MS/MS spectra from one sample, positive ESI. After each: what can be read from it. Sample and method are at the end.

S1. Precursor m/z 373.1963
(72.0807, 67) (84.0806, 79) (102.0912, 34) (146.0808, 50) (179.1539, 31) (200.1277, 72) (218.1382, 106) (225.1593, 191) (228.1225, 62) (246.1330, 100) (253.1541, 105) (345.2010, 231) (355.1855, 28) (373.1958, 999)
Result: Ion C17H29N2O7+, likely [M+H]+ of C17H28N2O7; structure open. RT 3.4 min.
Peaks:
  373.1958: C17H29N2O7+ precursor
  355.1855: C17H27N2O6+ (H2O lost)
  345.2010: C16H29N2O6+ (CO lost)
  253.1541: C13H21N2O3+ (C4H8O4 lost)
  246.1330: C11H20NO5+ (C6H9NO2 lost)
  228.1225: C11H18NO4+ (C6H11NO3 lost)
  225.1593: C12H21N2O2+ (C5H8O5 lost)
  218.1382: C10H20NO4+ (C7H9NO3 lost)
  200.1277: C10H18NO3+ (C7H11NO4 lost)
  179.1539: C11H19N2+ (C6H10O7 lost)
  146.0808: C6H12NO3+
  102.0912: C5H12NO+
  84.0806: C5H10N+
  72.0807: C4H10N+

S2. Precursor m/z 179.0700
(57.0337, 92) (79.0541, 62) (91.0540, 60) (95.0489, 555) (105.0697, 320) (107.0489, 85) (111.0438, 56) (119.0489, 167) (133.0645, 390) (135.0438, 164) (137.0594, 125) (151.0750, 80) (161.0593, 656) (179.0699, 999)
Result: Composition C10H11O3+; not identified further. RT 3.5 min.
Peaks:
  179.0699: C10H11O3+ precursor
  161.0593: C10H9O2+ (H2O lost)
  151.0750: C9H11O2+ (CO lost)
  137.0594: C8H9O2+ (C2H2O lost)
  135.0438: C8H7O2+ (C2H4O lost)
  133.0645: C9H9O+ (CH2O2 lost)
  119.0489: C8H7O+ (C2H4O2 lost)
  111.0438: C6H7O2+ (C4H4O lost)
  107.0489: C7H7O+ (C3H4O2 lost)
  105.0697: C8H9+ (C2H2O3 lost)
  95.0489: C6H7O+ (C4H4O2 lost)
  91.0540: C7H7+ (C3H4O3 lost)
  79.0541: C6H7+ (C4H4O3 lost)
  57.0337: C3H5O+ (C7H6O2 lost)

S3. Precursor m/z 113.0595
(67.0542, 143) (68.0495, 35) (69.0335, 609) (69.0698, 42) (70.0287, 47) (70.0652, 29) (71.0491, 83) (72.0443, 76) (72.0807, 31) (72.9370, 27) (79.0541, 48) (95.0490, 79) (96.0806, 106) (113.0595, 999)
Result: Composition C6H9O2+; not identified further. RT 3.5 min.
Peaks:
  113.0595: C6H9O2+ precursor
  95.0490: C6H7O+ (H2O lost)
  71.0491: C4H7O+ (C2H2O lost)
  69.0698: C5H9+ (CO2 lost)
  69.0335: C4H5O+ (C2H4O lost)
  67.0542: C5H7+ (CH2O2 lost)
Candidates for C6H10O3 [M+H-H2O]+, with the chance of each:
  (Hydroxyethyl)methacrylate, C=C(C)C(=O)OCCO 0.14
  something else 0.86

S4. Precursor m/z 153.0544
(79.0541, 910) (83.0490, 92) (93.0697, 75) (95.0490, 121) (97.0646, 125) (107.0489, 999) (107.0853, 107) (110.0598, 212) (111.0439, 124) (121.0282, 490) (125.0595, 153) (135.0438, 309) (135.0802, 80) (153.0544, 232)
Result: Ion C8H9O3+, likely [M+H]+ of C8H8O3; structure open. RT 3.5 min.
Peaks:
  153.0544: C8H9O3+ precursor
  135.0438: C8H7O2+ (H2O lost)
  125.0595: C7H9O2+ (CO lost)
  121.0282: C7H5O2+ (CH4O lost)
  111.0439: C6H7O2+ (C2H2O lost)
  107.0489: C7H7O+ (CH2O2 lost)
  97.0646: C6H9O+ (C2O2 lost)
  95.0490: C6H7O+ (C2H2O2 lost)
  83.0490: C5H7O+ (C3H2O2 lost)
  79.0541: C6H7+ (C2H2O3 lost)
Candidates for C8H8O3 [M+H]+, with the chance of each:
  6,8a-dihydro-4aH-pyrano[3,2-b]pyran-2-one, O=C1C=CC2OCC=CC2O1 0.06
  CC1OC1C=C1C=CC(=O)O1 (in silico) 0.06
  5-[(E)-4-hydroxybut-2-enylidene]furan-2-one, O=C1C=CC(=CC=CCO)O1 0.03
  something else 0.85

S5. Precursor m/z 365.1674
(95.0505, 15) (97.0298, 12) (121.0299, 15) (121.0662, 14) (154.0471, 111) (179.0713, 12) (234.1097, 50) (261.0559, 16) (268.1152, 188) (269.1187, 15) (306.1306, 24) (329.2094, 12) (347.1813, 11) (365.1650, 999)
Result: Unknown. RT 3.5 min.

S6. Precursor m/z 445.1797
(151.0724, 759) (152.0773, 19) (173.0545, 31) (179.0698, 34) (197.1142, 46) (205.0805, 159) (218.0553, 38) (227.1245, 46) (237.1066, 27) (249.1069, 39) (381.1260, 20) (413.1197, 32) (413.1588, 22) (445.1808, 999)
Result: No confident match or formula. RT 3.5 min.

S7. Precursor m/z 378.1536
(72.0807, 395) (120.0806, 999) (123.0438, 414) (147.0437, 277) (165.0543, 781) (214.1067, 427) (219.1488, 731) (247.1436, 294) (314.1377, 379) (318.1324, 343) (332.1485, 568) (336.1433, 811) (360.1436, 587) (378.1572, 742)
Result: No annotation. RT 3.6 min.

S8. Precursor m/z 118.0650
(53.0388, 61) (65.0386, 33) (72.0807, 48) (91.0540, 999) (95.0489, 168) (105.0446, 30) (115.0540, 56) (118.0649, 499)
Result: Composition C8H8N+; not identified further. RT 3.6 min.
Peaks:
  118.0649: C8H8N+ precursor
  91.0540: C7H7+ (HCN lost)
  53.0388: C4H5+ (C4H3N lost)

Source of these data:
Source: Alternaria
Mass spectrometer: Q Exactive
Sample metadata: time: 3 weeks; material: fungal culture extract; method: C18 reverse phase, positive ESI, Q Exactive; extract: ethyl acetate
Title: Chemical and Genetic Fungal Diversity
Keywords: LCMS, ALTERNARIA
Repository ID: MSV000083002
